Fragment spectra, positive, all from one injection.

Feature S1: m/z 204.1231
60.0812;19[C3H10N+ protonated trimethylamine]  85.0285;100[C4H5O2+ acylcarnitine marker]  86.0318;5  100.0757;19  126.0549;5  138.0549;13  145.0495;16[C6H9O4+ from *CC(CC(=O)O)OC(C)=O]  204.1231;43[C9H18NO4+ precursor]
Annotation: [M]+ of Acetylcarnitine (C9H18NO4); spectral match. CC(=O)OC(CC(=O)O)C[N+](C)(C)C. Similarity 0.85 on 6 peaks. tR 20 s.

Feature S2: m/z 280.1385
72.0811;21[C4H10N+]  84.0810;7[C5H10N+]  97.0284;7[C5H5O2+]  118.0863;22[C5H12NO2+]  127.0390;8[C6H7O3+]  130.0863;16[C6H12NO2+]  150.0914;8[C9H12NO+]  196.0968;22[C10H14NO3+]  198.1126;10[C10H16NO3+]  216.1233;50[C10H18NO4+]  234.1338;15[C10H20NO5+]  244.1180;49[C11H18NO5+]  262.1284;100[C11H20NO6+]  263.1317;15
Annotation: Likely formula C11H21NO7 ([M+H]+, ion C11H22NO7+). Likely class: Carboxylic acids and derivatives. tR 21 s.
Ranked candidates for C11H21NO7 [M+H]+: N-(1-Deoxy-1-fructosyl)valine, CC(C)C(NCC1(O)OC(CO)C(O)C1O)C(=O)O: 0.16; CC(C)C(NCC(=O)C(O)C(O)C(O)CO)C(=O)O: 0.08; N-(1-deoxy-fructopyranos-1-yl)-valine betaine, CC(C)C(NCC1(O)OCC(O)C(O)C1O)C(=O)O: 0.07; something else: 0.69

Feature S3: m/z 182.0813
91.0543;5[C7H7+]  119.0492;21[C8H7O+]  123.0441;36[C7H7O2+]  136.0757;100[C8H10NO+]  137.0792;9  147.0441;18[C9H7O2+]  165.0547;47[C9H9O3+]  166.0581;5  182.0812;9[C9H12NO3+ precursor]
Annotation: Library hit: Tyrosine; C9H11NO3; [M+H]+; NC(Cc1ccc(O)cc1)C(=O)O. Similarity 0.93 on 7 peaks. tR 23 s.

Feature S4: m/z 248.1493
72.0811;17[C4H10N+]  84.0445;16[C4H6NO+]  85.0286;100[C4H5O2+]  86.0966;30[C5H12N+]  103.0390;16[C4H7O3+]  118.0862;16[C5H12NO2+]  131.0015;15  149.0122;41  174.9914;28  183.1129;30  189.0759;15[C8H13O5+]  193.0019;20  229.1183;15  248.1491;85[C11H22NO5+ precursor]
Annotation: Level 3: CAR 4:0;O | C11H21NO5 | [M+H]+. tR 24 s.

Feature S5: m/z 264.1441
85.0285;19[C4H5O2+]  86.0965;24[C5H12N+]  88.0394;12[C3H6NO2+]  131.0577;15  144.1019;17[C7H14NO2+]  146.0271;16  164.9846;33  182.1177;19[C10H16NO2+]  187.0297;12  200.1281;100[C10H18NO3+]  201.1317;12  218.1389;48[C10H20NO4+]  228.1231;59[C11H18NO4+]  246.1335;83[C11H20NO5+]
Annotation: Likely formula C11H21NO6 ([M+H]+, ion C11H22NO6+). Likely class: Carboxylic acids and derivatives. tR 25 s.
Ranked candidates for C11H21NO6 [M+H]+: CC(C)CC(NCC(=O)C(O)C(O)CO)C(=O)O: 0.19; CC(C)CC(NCC1(O)OCC(O)C1O)C(=O)O (in silico): 0.06; something else: 0.75

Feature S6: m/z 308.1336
86.0965;40[C5H12N+]  97.0285;17[C5H5O2+]  128.1068;13[C7H14NO+]  132.1019;8[C6H14NO2+]  226.1076;31[C11H16NO4+]  244.1179;100[C11H18NO5+]  245.1214;14  262.1282;53[C11H20NO6+]  263.1315;7  272.1125;89[C12H18NO6+]  273.1161;14  290.1231;87[C12H20NO7+]  291.1263;14  308.1337;36[C12H22NO8+ precursor]
Annotation: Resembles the [M+H]+ spectrum of a known compound (CC(C)CC(NC(C=O)C(O)C(O)C(O)CO)C(=O)O, m/z 294.1547); the precursor differs by +O -H2. 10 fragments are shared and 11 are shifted. That gives C12H21NO8 ([M+H]+). The scaffold is a hypothesis. tR 26 s.

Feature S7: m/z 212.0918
70.0655;95[C4H8N+]  87.0442;69[C4H7O2+]  105.0336;56[C7H5O+]  112.0281;6  112.0869;20  116.0706;19[C5H10NO2+]  126.0550;100[C6H8NO2+]  134.0601;14[C8H8NO+]  149.0123;9  149.0598;98[C9H9O2+]  150.0634;14  162.0551;21[C9H8NO2+]  167.0703;16[C9H11O3+]  212.0917;77[C10H14NO4+ precursor]
Annotation: Ion formula C10H14NO4+; adduct and structure open. Likely class: Pyridines and derivatives. tR 27 s.
Ranked candidates for C10H13NO4 [M+H]+: 4-(3-hydroxy-2-methyl-4-oxo-1-pyridinyl)butanoic acid, Cc1c(O)c(=O)ccn1CCCC(=O)O: 0.27; something else: 0.73

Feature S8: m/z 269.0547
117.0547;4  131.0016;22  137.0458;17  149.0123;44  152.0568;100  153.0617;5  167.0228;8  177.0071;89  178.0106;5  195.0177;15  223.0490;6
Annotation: No annotation. tR 28 s.

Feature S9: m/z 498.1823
85.0285;18[C4H5O2+]  97.0283;6  125.0234;19  127.0390;7[C6H7O3+]  145.0497;11[C6H9O4+]  157.0497;100[C7H9O4+]  158.0532;7  159.0279;5[C6H7O5+]
Annotation: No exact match. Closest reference: Orcinol gentiobioside, Cc1cc(O)cc(OC2OC(COC3OC(CO)C(O)C(O)C3O)C(O)C(O)C2O)c1 ([M+NH4]+ 466.1919), shifted by +31.9898 (+O2). (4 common, 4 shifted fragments) So [M+NH4]+ of C19H28O14. The scaffold is a hypothesis. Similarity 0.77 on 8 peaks. tR 28 s.

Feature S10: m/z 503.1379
140.0681;10  159.0283;12[C6H7O5+]  177.0163;25[C7H6NaO4+]  178.0241;11[C7H7NaO4+•]  185.0427;4[C6H10NaO5+]  286.1766;5  340.0782;11[C13H17NaO9+•]  341.0845;89[C13H18NaO9+]  342.0887;16  503.1362;100[C19H28NaO14+ precursor]
Annotation: Likely formula C19H28O14 ([M+Na]+, ion C19H28NaO14+). tR 28 s.
Ranked candidates for C19H28O14 [M+Na]+: COc1cc(O)cc(OC2OC(CO)C(O)C(O)C2O)c1OC1OC(CO)C(O)C(O)C1O (in silico): 0.11; COc1c(OC2OC(CO)C(O)C(O)C2O)ccc(OC2OC(CO)C(O)C(O)C2O)c1O (in silico): 0.04; COc1cc(OC2OC(CO)C(O)C(O)C2O)cc(O)c1OC1OC(CO)C(O)C(O)C1O (in silico): 0.04; something else: 0.81

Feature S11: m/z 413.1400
73.0288;1[C3H5O2+]  97.0286;4[C5H5O2+]  110.0711;1  136.0620;9  140.0682;7  158.1873;1  185.0432;1[C6H10NaO5+]  205.0479;3[C9H10NaO4+]  219.0629;1[C10H12NaO4+]  250.0813;11[C11H15NaO5+•]  251.0885;13[C11H16NaO5+]  297.0183;1  322.9019;1  413.1428;100[C17H26NaO10+ precursor]
Annotation: Likely formula C17H26O10 ([M+Na]+, ion C17H26NaO10+). tR 29 s.
Ranked candidates for C17H26O10 [M+Na]+: COc1cc(CC(O)CO)cc(OC)c1OC1OC(CO)C(O)C(O)C1O: 0.13; something else: 0.87

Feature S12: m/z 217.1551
55.0548;5[C4H7+]  72.0811;100[C4H10N+]  73.0844;5  85.0286;16[C4H5O2+]  118.0863;4[C5H12NO2+]  149.0122;7  177.0071;5  217.1546;5[C10H21N2O3+ precursor]
Annotation: Likely formula C10H20N2O3 ([M+H]+, ion C10H21N2O3+). tR 31 s.

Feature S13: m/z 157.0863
55.0183;9[C3H3O+]  55.0548;8[C4H7+]  69.0702;19[C5H9+]  83.0493;9[C5H7O+]  93.0700;9[C7H9+]  97.0077;9  97.0649;100[C6H9O+]  106.9920;16  111.0442;11[C6H7O2+]  111.0805;52[C7H11O+]  115.0754;19[C6H11O2+]  125.0026;29  139.0754;40[C8H11O2+]  157.0852;10[C8H13O3+ precursor]
Annotation: Ion formula C8H13O3+; adduct and structure open. tR 31 s.

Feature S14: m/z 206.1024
76.0758;13  81.0338;19[C5H5O+]  81.0701;22[C6H9+]  97.0649;100[C6H9O+]  113.0596;13[C6H9O2+]  120.0808;57  125.0598;52[C7H9O2+]  128.1070;16  149.0123;21  153.0550;17[C8H9O3+]  166.0861;16  171.0653;89[C8H11O4+]  188.1281;14  189.0764;13[C8H13O5+]
Annotation: Likely formula C8H12O5 ([M+NH4]+, ion C8H16NO5+). tR 34 s.

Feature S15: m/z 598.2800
60.0449;12[C2H6NO+]  74.0603;16[C3H8NO+]  84.0446;21[C4H6NO+]  96.0445;7[C5H6NO+]  126.0550;100[C6H8NO2+]  132.1018;9[C6H14NO2+]  138.0549;43[C7H8NO2+]  144.0655;41[C6H10NO3+]  168.0665;18[C8H10NO3+]  186.0760;61[C8H12NO4+]  187.1438;13[C9H19N2O2+]  204.0867;78[C8H14NO5+]  233.1496;71[C10H21N2O4+]  366.1404;17[C14H24NO10+]
Annotation: Likely formula C24H43N3O14 ([M+H]+, ion C24H44N3O14+). tR 36 s.
Ranked candidates for C24H43N3O14 [M+H]+: CCC(C)C(NC(=O)C(N)C(C)OC1OC(CO)C(O)C(OC2OC(CO)C(O)C(O)C2O)C1NC(C)=O)C(=O)O (in silico): 0.08; CC(=O)NC1C(OC(C)C(N)C(=O)NC(CC(C)C)C(=O)O)OC(CO)C(O)C1OC1OC(CO)C(O)C(O)C1O (in silico): 0.04; something else: 0.88

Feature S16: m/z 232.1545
60.0813;11[C3H10N+]  74.0603;33[C3H8NO+]  85.0286;100[C4H5O2+]  86.0319;5  86.0965;8[C5H12N+]  132.1019;11[C6H14NO2+]  173.0810;21[C8H13O4+]  187.1442;10  232.1544;42[C11H22NO4+ precursor]
Annotation: [M+H]+ of CAR 4:0, C11H21NO4 (rule-based lipid annotation). Branching and the place of the chain on the backbone are not determined. tR 36 s.

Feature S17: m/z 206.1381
58.0656;11[C3H8N+]  74.0240;10[C2H4NO2+]  76.0760;100[C3H10NO+]  81.0701;7  95.0493;7[C6H7O+]  97.0649;23  102.0550;23[C4H8NO2+]  103.0753;6[C5H11O2+]  113.0598;9[C6H9O2+]  125.0597;16  170.1178;16[C9H16NO2+]  171.0653;25  188.1283;31[C9H18NO3+]  206.1388;66[C9H20NO4+ precursor]
Annotation: [M+H]+ of C9H19NO4. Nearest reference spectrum Dexpanthenol, CC(C)(CO)C(O)C(=O)NCCCO; the fit is partial, so an isomer is as likely. tR 37 s.

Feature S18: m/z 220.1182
60.0449;36  72.0447;8[C3H6NO+]  86.0967;22[C5H12N+]  90.0551;100[C3H8NO2+]  103.0754;9[C5H11O2+]  116.0344;15[C4H6NO3+]  124.0756;11[C7H10NO+]  132.1019;30  149.0124;8  173.1285;16  184.0968;23[C9H14NO3+]  185.0807;8  202.1074;30[C9H16NO4+]  220.1164;49[C9H18NO5+ precursor]
Annotation: Formula C9H17NO5, ion [M+H]+. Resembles pantothenic acid (CC(C)(CO)C(O)C(=O)NCCC(=O)O) but not peak for peak; possibly an isomer. tR 39 s.

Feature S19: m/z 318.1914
60.0814;13[C3H10N+]  69.0702;21[C5H9+]  71.0494;12[C4H7O+]  85.0286;23[C4H5O2+]  86.0965;13[C5H12N+]  97.0648;20[C6H9O+]  115.0754;36[C6H11O2+]  139.0753;9[C8H11O2+]  145.0494;7[C6H9O4+]  157.0861;19[C8H13O3+]  201.1235;27  241.1069;6[C12H17O5+]  259.1154;37  318.1910;100[C15H28NO6+ precursor]
Annotation: CAR 8:1;O2, C15H27NO6, [M+H]+; acylcarnitine by its class-specific fragments. tR 41 s.

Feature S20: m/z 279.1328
70.0654;14[C4H8N+ pyrrolinium (proline/pyrrolidine immonium)]  85.0285;5[C4H5O2+]  91.0390;5  116.0707;100[C5H10NO2+ from *N1CCCC1C(=O)O]  117.0741;5  119.0491;6[C8H7O+]  136.0757;92[C8H10NO+ tyrosine immonium]  137.0792;8  149.0232;12[C8H5O3+]  233.0699;11  239.0892;5  279.1338;20[C14H19N2O4+ precursor]
Annotation: Neutral formula C14H18N2O4 ([M+H]+); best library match tyrosyl-proline, SMILES C(N)(Cc1ccc(O)cc1)C(=O)N1CCCC1C(=O)O. tR 42 s.

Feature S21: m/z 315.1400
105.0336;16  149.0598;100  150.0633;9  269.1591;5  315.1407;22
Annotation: Unknown. tR 45 s.

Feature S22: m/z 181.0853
95.0491;38[C6H7O+]  99.0441;70[C5H7O2+]  105.0335;38[C7H5O+]  111.9685;58  121.0649;68[C8H9O+]  123.0439;72[C7H7O2+]  135.0806;82[C9H11O+]  137.0601;32[C8H9O2+]  139.0754;40[C8H11O2+]  145.0079;27  153.0054;52  163.0181;73  163.0753;90[C10H11O2+]  181.0848;100[C10H13O3+ precursor]
Annotation: Ion formula C10H13O3+; adduct and structure open. tR 51 s.

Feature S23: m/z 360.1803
72.0812;9  84.0809;8  86.0967;30  105.0333;42[C7H5O+]  140.0681;11  145.0496;8[C6H9O4+]  148.0603;7  149.0600;21[C9H9O2+]  163.0755;100[C10H11O2+]  164.0791;9  185.1643;10  236.1390;11  310.1755;9  329.1889;6
Annotation: Ion formula C20H26NO5+; adduct and structure open. tR 51 s.

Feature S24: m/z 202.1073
95.0857;8[C7H11+]  97.0648;11[C6H9O+]  99.0443;7[C5H7O2+]  109.0648;12[C7H9O+]  111.0803;9[C7H11O+]  113.0962;8[C7H13O+]  121.0649;13[C8H9O+]  125.0598;100[C7H9O2+]  126.0631;8  139.0754;26[C8H11O2+]  149.0598;18[C9H9O2+]  167.0703;45[C9H11O3+]  185.0809;71[C9H13O4+]  202.1073;9[C9H16NO4+ precursor]
Annotation: Ion formula C9H16NO4+; adduct and structure open. tR 58 s.

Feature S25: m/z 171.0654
72.0447;27  89.0710;43  97.0648;66[C6H9O+]  107.0491;26[C7H7O+]  109.0649;32[C7H9O+]  111.0440;96[C6H7O2+]  125.0597;90[C7H9O2+]  130.9664;31  131.0014;28  139.0390;100[C7H7O3+]  148.9772;59  149.0122;79  153.0547;36[C8H9O3+]  171.0650;41[C8H11O4+ precursor]
Annotation: Ion formula C8H11O4+; adduct and structure open. tR 60 s.

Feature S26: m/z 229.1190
72.0811;86[C4H10N+]  73.0844;4  84.0445;73[C4H6NO+]  86.0965;23[C5H12N+]  116.0706;37[C5H10NO2+]  118.0863;66[C5H12NO2+]  138.0914;9[C8H12NO+]  155.1180;8[C8H15N2O+]  167.0703;10[C9H11O3+]  183.1129;100[C9H15N2O2+]  184.1164;11  229.1202;13[C10H17N2O4+ precursor]
Annotation: Likely formula C10H16N2O4 ([M+H]+, ion C10H17N2O4+). tR 61 s.
Ranked candidates for C10H16N2O4 [M+H]+: Pyroglutamylvaline, CC(C)C(NC(=O)C1CCC(=O)N1)C(=O)O: 0.14; something else: 0.86

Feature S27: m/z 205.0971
118.0651;7[C8H8N+]  144.0808;11[C10H10N+]  146.0601;69[C9H8NO+]  147.0635;7  159.0918;8[C10H11N2+]  188.0706;100[C11H10NO2+]  189.0740;15
Annotation: [M+H]+, C11H12N2O2, NC(Cc1c[nH]c2ccccc12)C(=O)O, Tryptophan [level 2] Could also be O=C(O)CNCc1c[nH]c2ccccc12. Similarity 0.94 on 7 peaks. tR 62 s.

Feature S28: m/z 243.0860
123.0441;10[C7H7O2+]  137.0598;15[C8H9O2+]  140.0468;55[C7H8O3+•]  155.0704;100[C8H11O3+]  165.0549;20[C9H9O3+]  179.0703;11[C10H11O3+]  180.0418;8  181.0496;58[C9H9O4+]  193.0496;29[C10H9O4+]  195.0653;14[C10H11O4+]  197.0808;9[C10H13O4+]  207.0654;24[C11H11O4+]  225.0760;21[C11H13O5+]  243.0861;15[C11H15O6+ precursor]
Annotation: Likely formula C11H14O6 ([M+H]+, ion C11H15O6+). tR 77 s.
Ranked candidates for C11H14O6 [M+H]+: 2,3-dihydroxy-1-(4-hydroxy-3,5-dimethoxyphenyl)propan-1-one, COc1cc(C(=O)C(O)CO)cc(OC)c1O: 0.48; methyl 2-hydroxy-2-(4-hydroxy-3,5-dimethoxyphenyl)acetate, COC(=O)C(O)c1cc(OC)c(O)c(OC)c1: 0.04; something else: 0.48

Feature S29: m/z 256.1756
89.0598;100[C4H9O2+ from *CCOCCO]  90.0630;5  133.0859;60[C6H13O3+ from *CCOCCOCCO]  151.0964;5[C6H15O4+ from *OCCOCCOCCO]  177.1121;9[C8H17O4+ from *CCOCCOCCOCCO]  195.1225;4[C8H19O5+ from *OCCOCCOCCOCCO]  239.1489;63[C10H23O6+]  240.1524;9
Annotation: C10H22O6, seen as [M+NH4]+; assigned to pentaethylene glycol, OCCOCCOCCOCCOCCO. Likely class: Organooxygen compounds. tR 79 s.
Ranked candidates for C10H22O6 [M+NH4]+: pentaethylene glycol, OCCOCCOCCOCCOCCO: 0.91; something else: 0.09

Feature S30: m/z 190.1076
81.0701;12[C6H9+]  105.0700;7  109.0649;15[C7H9O+]  111.0442;9[C6H7O2+]  127.0753;17[C7H11O2+]  137.0597;86[C8H9O2+]  138.0628;10  139.9821;7  147.1169;29  155.0703;38[C8H11O3+]  167.9773;16  171.1168;13  173.0810;100[C8H13O4+]  174.0844;10
Annotation: Likely formula C8H12O4 ([M+NH4]+, ion C8H16NO4+). tR 80 s.

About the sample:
Organism or sample type: Homo sapiens
Instrument: Q Exactive
This injection: extract: ethanol-water (9:1); material: feces; time: day 3; method: C18 reverse phase, positive ESI, Q Exactive
